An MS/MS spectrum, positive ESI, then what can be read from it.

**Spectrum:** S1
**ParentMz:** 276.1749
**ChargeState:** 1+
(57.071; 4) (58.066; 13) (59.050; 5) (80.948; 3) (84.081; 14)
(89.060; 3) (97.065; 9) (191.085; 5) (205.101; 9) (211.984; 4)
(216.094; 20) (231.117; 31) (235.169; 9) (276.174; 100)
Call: Ion C20H22N+, likely [M+H]+ of C20H21N; structure open. Retention time: 8.1 min.
Peak formulas, by exact mass: 57.071 C4H9+; 58.066 C3H8N+; 84.081 C5H10N+; 191.085 C15H11+ (C5H11N lost); 205.101 C16H13+ (C4H9N lost); 216.094 C17H12+•; 231.117 C18H15+ (C2H7N lost); 276.174 precursor
Candidates, with the chance of each: cyclobenzaprine, CN(C)CCC=C1c2ccccc2C=Cc2ccccc21 as [M+H]+: 0.30; CN(C)CCC=C1C=c2ccccc2=Cc2ccccc21 as [M+H]+: 0.08; CN(C)CCCC1(O)C=c2ccccc2=Cc2ccccc21 as [M+H-H2O]+: 0.05; E-10-Hydroxyamitriptyline, CN(C)CCC=C1c2ccccc2CC(O)c2ccccc21 as [M+H-H2O]+: 0.03; other: 0.54

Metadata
MS platform: Q Exactive
Run type: standard
Method: C18 positive ESI Q Exactive Plus
Dataset: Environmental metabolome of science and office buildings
Tags: built environment
Repository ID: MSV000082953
